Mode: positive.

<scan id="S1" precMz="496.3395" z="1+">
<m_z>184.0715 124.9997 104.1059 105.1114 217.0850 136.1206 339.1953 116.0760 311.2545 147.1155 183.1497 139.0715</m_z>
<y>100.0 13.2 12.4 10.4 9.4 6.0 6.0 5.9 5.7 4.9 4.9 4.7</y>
<annotation>"C5H15NO4P+" "C2H6O4P+" "C5H14NO+" "" "C13H13O3+" "" "" "" "" "C11H15+" "" ""</annotation>
</scan>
Level 3: LPC 16:0 | C24H50NO7P | [M+H]+. Elutes at 435 s.

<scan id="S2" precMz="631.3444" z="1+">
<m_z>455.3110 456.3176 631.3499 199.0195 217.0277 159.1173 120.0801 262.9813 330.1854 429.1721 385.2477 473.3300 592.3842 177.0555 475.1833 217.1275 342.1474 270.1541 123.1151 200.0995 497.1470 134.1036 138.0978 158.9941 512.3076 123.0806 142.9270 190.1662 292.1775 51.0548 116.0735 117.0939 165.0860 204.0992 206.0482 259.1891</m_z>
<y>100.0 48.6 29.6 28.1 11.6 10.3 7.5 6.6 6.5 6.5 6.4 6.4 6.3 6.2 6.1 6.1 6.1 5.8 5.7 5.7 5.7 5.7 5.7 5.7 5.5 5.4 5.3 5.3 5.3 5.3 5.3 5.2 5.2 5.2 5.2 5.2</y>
<annotation>"C27H44NaO4+ (loss of C6H8O6)" "C27H45NaO4+•" "" "C6H8NaO6+" "" "" "" "" "" "C20H29O10+" "" "" "" "" "" "" "" "" "C9H15+" "" "" "" "" "" "" "" "" "" "" "" "" "" "" "" "" "C14H27O4+"</annotation>
</scan>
Composition C33H52NaO10+; not identified further. Elutes at 329 s.

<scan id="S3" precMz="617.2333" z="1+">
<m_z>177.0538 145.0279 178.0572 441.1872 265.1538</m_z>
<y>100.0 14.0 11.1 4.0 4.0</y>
<annotation>"C10H9O3+" "C9H5O2+" "" "C25H29O7+ (loss of C5H8N2O5)" "C14H21N2O3+"</annotation>
</scan>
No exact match. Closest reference: Diferuloyl putrescine, COc1cc(C=CC(=O)NCCCCNC(=O)C=Cc2ccc(O)c(OC)c2)ccc1O ([M+H]+ 441.2020), shifted by +176.0321 (+C6H8O6). Ion C30H37N2O12+, neutral C30H36N2O12. The link is tentative. Elutes at 229 s.

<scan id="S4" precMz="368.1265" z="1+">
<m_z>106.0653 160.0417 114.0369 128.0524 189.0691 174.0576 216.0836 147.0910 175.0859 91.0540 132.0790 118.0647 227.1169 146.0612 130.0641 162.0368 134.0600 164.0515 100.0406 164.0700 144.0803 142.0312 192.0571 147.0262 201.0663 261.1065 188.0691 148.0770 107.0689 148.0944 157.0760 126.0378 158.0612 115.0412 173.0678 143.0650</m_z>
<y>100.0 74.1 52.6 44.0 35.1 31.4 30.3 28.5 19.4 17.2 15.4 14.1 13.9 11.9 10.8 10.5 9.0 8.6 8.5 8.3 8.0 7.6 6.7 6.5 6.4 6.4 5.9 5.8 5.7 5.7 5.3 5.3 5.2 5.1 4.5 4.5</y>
<annotation>"C7H8N+" "C6H10NO2S+" "C5H8NS+" "C6H10NS+" "C15H9+ (loss of CH13N3O5S)" "C7H12NO2S+ (loss of C9H10N2O3)" "C13H14NS+ (loss of C3H8N2O5)" "C9H11N2+" "C10H11N2O+ (loss of C6H11NO4S)" "C7H7+" "C9H10N+" "C8H8N+" "C14H15N2O+ (loss of C2H7NO4S)" "" "C9H8N+" "C9H8NS+" "C8H8NO+" "C9H10NS+" "" "C9H10NO2+" "C10H10N+" "C6H8NOS+" "C9H10N3S+ (loss of C7H12O5)" "" "" "" "C11H10NO2+ (loss of C5H12N2O3S)" "" "" "" "" "" "" "" "" ""</annotation>
</scan>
C16H22N3O5S+; most likely C16H21N3O5S as [M+H]+. No structure assigned. Class: Carboxylic acids and derivatives. Elutes at 155 s.
Chance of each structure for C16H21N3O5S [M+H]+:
- CC1(C)SC(C(NC(=O)C(N)c2ccccc2)C(=O)O)NC1C(=O)O: 48%
- something else: 52%

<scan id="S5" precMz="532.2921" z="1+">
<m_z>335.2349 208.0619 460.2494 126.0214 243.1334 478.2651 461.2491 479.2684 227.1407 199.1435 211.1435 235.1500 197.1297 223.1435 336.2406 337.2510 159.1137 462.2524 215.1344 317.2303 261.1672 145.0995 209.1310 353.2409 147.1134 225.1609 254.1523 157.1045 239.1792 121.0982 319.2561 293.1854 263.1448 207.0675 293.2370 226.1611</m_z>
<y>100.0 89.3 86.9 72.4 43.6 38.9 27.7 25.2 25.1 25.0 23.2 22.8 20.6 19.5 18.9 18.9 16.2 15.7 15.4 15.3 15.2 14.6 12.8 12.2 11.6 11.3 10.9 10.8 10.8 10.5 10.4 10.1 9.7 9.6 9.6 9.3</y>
<annotation>"C24H31O+ (loss of C2H15NO7S)" "C7H14NO4S+" "C26H38NO4S+ (loss of H8O4)" "C2H8NO3S+" "" "" "" "C26H41NO5S+•" "C16H19O+" "" "" "C15H23S+" "" "" "" "C24H33O+ (loss of C2H13NO7S)" "" "" "" "C17H33O5+" "C13H25O5+" "C11H13+" "C16H17+" "" "" "" "C17H20NO+" "" "" "" "" "" "C16H23OS+" "C8H15O4S+" "" "C13H24NS+"</annotation>
</scan>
C26H46NO8S+; most likely C26H45NO8S as [M+H]+. No structure assigned. Class: Steroids and steroid derivatives. Elutes at 255 s.
Chance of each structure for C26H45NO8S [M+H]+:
- CC(CCC(=O)NCCS(=O)(=O)O)C1CCC2C3C(O)CC4C(O)C(O)CCC4(C)C3CC(O)C12C: 5%
- CC(CCC(=O)NCCS(=O)(=O)O)C1CCC2C3C(O)C(O)C4CC(O)CCC4(C)C3CC(O)C12C (in silico): 4%
- CC(CCC(=O)NCCS(=O)(=O)O)C1CCC2(O)C3C(O)CC4CC(O)CC(O)C4(C)C3CCC12C: 4%
- something else: 87%

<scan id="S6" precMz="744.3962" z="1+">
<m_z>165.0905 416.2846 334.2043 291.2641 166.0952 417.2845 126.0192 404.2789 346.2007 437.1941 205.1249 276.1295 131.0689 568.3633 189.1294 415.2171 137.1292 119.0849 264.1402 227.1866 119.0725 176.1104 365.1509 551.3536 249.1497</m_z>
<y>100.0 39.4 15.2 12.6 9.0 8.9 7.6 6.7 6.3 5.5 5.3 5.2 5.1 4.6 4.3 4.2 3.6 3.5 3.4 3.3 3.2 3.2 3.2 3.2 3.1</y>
<annotation>"C10H13O2+" "" "" "" "" "" "" "C21H42NO4S+" "" "" "C10H21O2S+" "" "C6H11O3+" "C31H54NO6S+ (loss of C6H8O6)" "C10H21OS+" "" "" "" "" "" "" "" "" "" ""</annotation>
</scan>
Composition C37H62NO12S+; not identified further. Elutes at 362 s.

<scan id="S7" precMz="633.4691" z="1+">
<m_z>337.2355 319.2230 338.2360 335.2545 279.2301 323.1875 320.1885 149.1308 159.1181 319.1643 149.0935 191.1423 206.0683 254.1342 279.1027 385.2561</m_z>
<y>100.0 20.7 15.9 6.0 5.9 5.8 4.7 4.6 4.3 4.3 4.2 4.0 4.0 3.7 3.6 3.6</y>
<annotation>"C20H33O4+" "C18H32NaO3+" "" "" "C18H31O2+" "" "" "C11H17+" "" "" "C8H14NaO+" "C13H19O+" "" "" "" ""</annotation>
</scan>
Composition C36H66NaO7+; not identified further. Elutes at 477 s.

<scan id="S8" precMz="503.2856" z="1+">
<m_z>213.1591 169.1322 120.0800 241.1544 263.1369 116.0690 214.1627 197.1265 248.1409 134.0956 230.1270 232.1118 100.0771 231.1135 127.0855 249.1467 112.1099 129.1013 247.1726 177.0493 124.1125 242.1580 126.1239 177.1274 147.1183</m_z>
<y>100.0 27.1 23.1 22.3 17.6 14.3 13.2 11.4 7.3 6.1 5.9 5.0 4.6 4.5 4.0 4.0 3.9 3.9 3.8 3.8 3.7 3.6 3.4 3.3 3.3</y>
<annotation>"C11H21N2O2+" "C9H17N2O+" "C8H10N+" "" "C14H19N2O3+" "C5H10NO2+" "" "C10H17N2O2+" "C18H18N+" "C9H12N+" "C13H16N3O+" "" "" "" "C6H11N2O+" "" "" "" "" "" "" "" "" "" ""</annotation>
</scan>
Composition C26H39N4O6+; not identified further. Elutes at 252 s.

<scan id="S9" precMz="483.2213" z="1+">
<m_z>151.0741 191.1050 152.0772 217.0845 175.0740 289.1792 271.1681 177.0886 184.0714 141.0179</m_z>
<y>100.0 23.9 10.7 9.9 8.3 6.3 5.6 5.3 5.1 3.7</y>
<annotation>"C9H11O2+" "C12H15O2+" "" "C13H13O3+" "C11H11O2+" "" "C18H23O2+" "" "" ""</annotation>
</scan>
C24H35O10+; most likely C24H34O10 as [M+H]+. No structure assigned. Elutes at 287 s.

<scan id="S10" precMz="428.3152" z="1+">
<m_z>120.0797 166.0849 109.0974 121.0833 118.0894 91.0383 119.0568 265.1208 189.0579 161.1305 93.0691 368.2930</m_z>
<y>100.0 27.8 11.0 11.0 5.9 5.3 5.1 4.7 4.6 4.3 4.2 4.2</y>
<annotation>"C8H10N+" "C9H12NO2+" "" "" "" "C3H7O3+" "" "" "" "C12H17+" "C7H9+" "C25H38NO+ (loss of C2H4O2)"</annotation>
</scan>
C27H42NO3+; most likely C27H41NO3 as [M+H]+. No structure assigned. Class: Carboxylic acids and derivatives. Elutes at 495 s.

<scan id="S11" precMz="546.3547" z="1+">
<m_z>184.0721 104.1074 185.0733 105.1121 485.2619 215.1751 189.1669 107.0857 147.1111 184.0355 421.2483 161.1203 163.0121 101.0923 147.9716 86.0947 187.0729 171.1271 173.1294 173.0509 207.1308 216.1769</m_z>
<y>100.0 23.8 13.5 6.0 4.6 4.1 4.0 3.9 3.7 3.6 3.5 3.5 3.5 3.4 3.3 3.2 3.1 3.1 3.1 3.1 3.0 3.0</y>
<annotation>"C5H15NO4P+" "" "" "" "" "" "" "" "" "" "" "" "" "" "" "" "" "" "" "" "" ""</annotation>
</scan>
Level 3: LPC 20:3 | C28H52NO7P | [M+H]+. The chain is known only by its carbons and double bonds. Elutes at 402 s.

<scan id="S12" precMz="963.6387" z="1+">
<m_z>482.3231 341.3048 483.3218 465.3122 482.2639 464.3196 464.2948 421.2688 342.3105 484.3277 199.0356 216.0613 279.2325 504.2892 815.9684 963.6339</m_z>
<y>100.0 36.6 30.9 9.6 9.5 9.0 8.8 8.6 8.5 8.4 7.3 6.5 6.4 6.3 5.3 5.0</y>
<annotation>"C30H44NO4+" "" "" "" "" "C23H46NO8+" "" "C21H42O6P+" "" "" "C5H12O6P+" "C5H15NO6P+" "" "" "" "precursor"</annotation>
</scan>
Composition C46H97N2O14P2+; not identified further. Class: Glycerophospholipids. Elutes at 434 s.

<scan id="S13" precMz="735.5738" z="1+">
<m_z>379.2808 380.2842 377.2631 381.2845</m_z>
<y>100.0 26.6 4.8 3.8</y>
<annotation>"" "" "C21H38NaO4+" ""</annotation>
</scan>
Composition C42H80NaO8+; not identified further. Class: Glycerolipids. Elutes at 493 s.

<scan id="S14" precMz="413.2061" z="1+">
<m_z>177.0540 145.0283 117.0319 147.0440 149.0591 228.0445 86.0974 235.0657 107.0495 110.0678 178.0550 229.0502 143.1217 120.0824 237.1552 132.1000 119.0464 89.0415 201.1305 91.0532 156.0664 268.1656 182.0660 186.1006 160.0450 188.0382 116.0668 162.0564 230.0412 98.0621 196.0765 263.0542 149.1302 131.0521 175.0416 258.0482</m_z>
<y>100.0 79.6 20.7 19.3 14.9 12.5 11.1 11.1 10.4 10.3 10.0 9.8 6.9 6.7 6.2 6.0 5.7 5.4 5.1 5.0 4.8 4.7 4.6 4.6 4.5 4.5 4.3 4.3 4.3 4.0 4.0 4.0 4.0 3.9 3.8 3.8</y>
<annotation>"C10H9O3+" "C9H5O2+" "C8H5O+" "C9H7O2+" "C9H9O2+" "" "" "" "" "" "" "" "" "" "" "" "" "" "" "C7H7+" "" "" "" "" "" "" "" "" "" "" "" "" "" "" "" ""</annotation>
</scan>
C23H29N2O5+; most likely C23H28N2O5 as [M+H]+. No structure assigned. Class: Cinnamic acids and derivatives. Elutes at 249 s.

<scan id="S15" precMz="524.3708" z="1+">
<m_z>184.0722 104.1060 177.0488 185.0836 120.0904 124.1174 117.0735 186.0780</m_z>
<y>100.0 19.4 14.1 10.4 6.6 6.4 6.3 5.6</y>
<annotation>"C5H15NO4P+" "C5H14NO+" "" "" "" "" "" ""</annotation>
</scan>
lysophosphatidylcholine; LPC 18:0; C26H54NO7P; [M+H]+. The spectrum gives chain length, not branching or attachment site. Elutes at 474 s.

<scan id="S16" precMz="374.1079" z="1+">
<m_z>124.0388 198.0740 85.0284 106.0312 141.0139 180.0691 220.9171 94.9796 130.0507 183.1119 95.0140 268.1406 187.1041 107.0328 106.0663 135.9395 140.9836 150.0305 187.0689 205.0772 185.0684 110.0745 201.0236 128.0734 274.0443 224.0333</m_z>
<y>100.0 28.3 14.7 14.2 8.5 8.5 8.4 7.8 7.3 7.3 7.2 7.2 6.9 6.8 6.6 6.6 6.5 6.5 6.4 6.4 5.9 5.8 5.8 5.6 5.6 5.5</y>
<annotation>"C6H6NO2+" "C9H12NO4+ (loss of C6H8O6)" "C4H5O2+" "" "" "" "" "" "" "" "" "" "" "" "" "" "" "" "" "" "" "" "C4H9O9+ (loss of C11H11NO)" "" "" ""</annotation>
</scan>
Composition C15H20NO10+; not identified further. Elutes at 63 s.

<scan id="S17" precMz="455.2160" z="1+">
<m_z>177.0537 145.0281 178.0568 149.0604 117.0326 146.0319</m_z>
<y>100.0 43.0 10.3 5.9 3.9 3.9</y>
<annotation>"C10H9O3+" "C9H5O2+" "" "" "C8H5O+" ""</annotation>
</scan>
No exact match. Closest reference: Diferuloyl putrescine, COc1cc(C=CC(=O)NCCCCNC(=O)C=Cc2ccc(O)c(OC)c2)ccc1O ([M+H]+ 441.2020), shifted by +14.0157 (+CH2). Formula C25H30N2O6, [M+H]+. Probably one more CH2 (methylated form or homolog); the site is not known. The formula is firmer than the structure. Elutes at 271 s.

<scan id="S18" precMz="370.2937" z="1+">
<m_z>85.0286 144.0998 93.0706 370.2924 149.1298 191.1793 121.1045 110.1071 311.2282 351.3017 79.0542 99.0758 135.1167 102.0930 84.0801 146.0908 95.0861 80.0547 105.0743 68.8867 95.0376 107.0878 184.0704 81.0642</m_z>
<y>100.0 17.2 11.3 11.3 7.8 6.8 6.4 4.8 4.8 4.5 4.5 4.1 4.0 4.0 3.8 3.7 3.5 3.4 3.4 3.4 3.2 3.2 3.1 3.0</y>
<annotation>"C4H5O2+" "" "" "precursor" "" "" "" "" "" "" "C6H7+" "" "C10H15+" "" "" "" "" "" "" "" "" "" "" ""</annotation>
</scan>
Composition C21H40NO4+; not identified further. Elutes at 400 s.

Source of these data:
Source: Mus musculus
Instrument: maXis
Preparation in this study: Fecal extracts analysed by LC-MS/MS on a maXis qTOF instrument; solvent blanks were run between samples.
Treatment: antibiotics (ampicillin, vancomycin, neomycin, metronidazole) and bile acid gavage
Method: maXis qTOF, LC-MS/MS
Material: feces
Project: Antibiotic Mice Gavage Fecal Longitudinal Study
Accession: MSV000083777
